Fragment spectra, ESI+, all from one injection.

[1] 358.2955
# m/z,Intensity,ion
81.0711,3,C6H9+
128.1449,14,C8H18N+
156.0277,2,
182.1924,3,C12H24N+
198.2219,18,C13H28N+
266.2862,3,C18H36N+
268.3023,6,C18H38N+
312.2898,22,C19H38NO2+
313.2976,5,
358.2948,100,C20H40NO4+ precursor
Ion formula C20H40NO4+; adduct and structure open. Eluted at 4.9 min.

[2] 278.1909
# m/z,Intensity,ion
80.9486,8,
84.0822,7,C5H10N+
84.9612,5,
91.0547,30,C7H7+
92.0588,4,
105.0702,24,C8H9+
106.0745,2,
111.0455,2,
117.0701,24,C9H9+
129.0712,2,C10H9+
149.0235,16,
155.0719,6,
155.0850,8,C12H11+
173.0809,9,
178.0795,2,
179.0867,2,C14H11+
191.0853,12,C15H11+
192.0928,2,
204.0954,2,
205.1036,6,C16H13+
213.9238,3,
217.1096,2,
218.1121,6,
233.1322,37,C18H17+
234.1390,7,
235.1711,2,
261.1366,2,
278.1900,100,C20H24N+ precursor
Ion formula C20H24N+; adduct and structure open. Class: Dibenzocycloheptenes. Eluted at 4.9 min.

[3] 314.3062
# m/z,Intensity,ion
84.9606,2,
89.0609,2,
103.0762,4,C5H11O2+
122.0614,2,
138.0565,5,
139.0884,10,
140.0723,5,
149.0615,6,
151.0884,2,
184.2076,5,C12H26N+
232.9296,2,
268.2995,39,C18H38N+
269.3080,8,
314.3051,100,C19H40NO2+ precursor
C19H40NO2+; most likely C19H39NO2 as [M+H]+. No structure assigned. Class: Carboxylic acids and derivatives. Eluted at 5.0 min.
Possible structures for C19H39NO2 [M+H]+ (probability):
CCCCCCCCCCCC(NCCCCCC)C(=O)O (in silico), p=15%
other, p=85%

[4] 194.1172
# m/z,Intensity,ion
89.0602,5,
107.0495,4,C7H7O+
109.9589,3,
113.9640,3,
135.0440,53,C8H7O2+
136.0474,5,
194.1175,100,C11H16NO2+ precursor
Ion formula C11H16NO2+; adduct and structure open. Eluted at 5.0 min.

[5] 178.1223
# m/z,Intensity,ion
88.0221,3,
91.0547,14,C7H7+
95.0871,2,C7H11+
119.0493,44,C8H7O+
120.0540,4,
121.0664,2,C8H9O+
132.1036,2,
155.9746,4,
172.9544,2,
178.1225,100,C11H16NO+ precursor
Ion formula C11H16NO+; adduct and structure open. Eluted at 5.0 min.

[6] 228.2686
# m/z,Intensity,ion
116.1436,23,C7H18N+
117.1468,2,
228.2684,100,C15H34N+ precursor
Ion formula C15H34N+; adduct and structure open. Class: Organonitrogen compounds. Eluted at 5.0 min.

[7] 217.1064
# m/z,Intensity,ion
83.0497,14,C5H7O+
85.0652,4,C5H9O+
89.0602,6,C4H9O2+
101.0601,11,C5H9O2+
111.0443,57,C6H7O2+
127.0755,6,C7H11O2+
129.0547,18,C6H9O3+
155.0701,100,C8H11O3+
156.0735,10,
172.1334,5,
173.0808,49,C8H13O4+
174.0842,5,
199.0993,7,
217.1063,77,C10H17O5+ precursor
Ion formula C10H17O5+; adduct and structure open. Eluted at 5.0 min.

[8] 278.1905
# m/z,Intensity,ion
80.9491,7,
84.0822,6,C5H10N+
91.0547,27,C7H7+
92.0588,2,
105.0702,27,C8H9+
106.0745,2,
117.0701,23,C9H9+
129.0711,2,C10H9+
149.0232,15,
155.0722,7,
155.0872,9,C12H11+
173.0807,12,
179.0869,3,C14H11+
191.0853,13,C15H11+
192.0903,2,
205.1041,6,
213.9253,2,
218.1127,6,
219.0592,2,
233.1323,40,C18H17+
234.1359,9,
245.1044,2,
278.1901,100,C20H24N+ precursor
Ion formula C20H24N+; adduct and structure open. Class: Dibenzocycloheptenes. Eluted at 5.0 min.

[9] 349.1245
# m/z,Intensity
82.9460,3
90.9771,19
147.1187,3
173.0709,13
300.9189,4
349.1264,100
Unknown. Eluted at 5.0 min.

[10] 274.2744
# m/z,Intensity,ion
83.0870,6,C6H11+
84.9606,2,
87.0455,1,C4H7O2+
88.0771,6,
95.0864,2,C7H11+
102.0926,2,
106.0878,6,
126.8727,1,
158.9292,2,
204.9351,2,
210.2214,9,C14H28N+
232.9318,8,
238.7426,1,
250.9422,7,
256.2680,6,
274.2736,100,C16H36NO2+ precursor
Ion formula C16H36NO2+; adduct and structure open. Eluted at 5.1 min.

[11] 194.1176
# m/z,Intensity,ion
89.0611,5,
107.0494,3,C7H7O+
113.9638,2,
135.0440,52,C8H7O2+
136.0491,6,
194.1174,100,C11H16NO2+ precursor
Ion formula C11H16NO2+; adduct and structure open. Eluted at 5.1 min.

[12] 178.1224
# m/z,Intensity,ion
88.0221,3,
91.0547,16,C7H7+
95.0871,2,C7H11+
119.0493,50,C8H7O+
120.0527,4,
121.0663,2,C8H9O+
155.9746,4,
172.9524,3,
178.1225,100,C11H16NO+ precursor
Ion formula C11H16NO+; adduct and structure open. Eluted at 5.1 min.

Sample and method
MS platform: Q Exactive
Study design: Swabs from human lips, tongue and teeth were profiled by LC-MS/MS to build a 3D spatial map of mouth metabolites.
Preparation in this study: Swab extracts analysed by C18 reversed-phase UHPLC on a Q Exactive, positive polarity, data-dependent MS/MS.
Sample metadata: method: C18 RP-UHPLC, Q Exactive, positive mode; run type: standard
Project: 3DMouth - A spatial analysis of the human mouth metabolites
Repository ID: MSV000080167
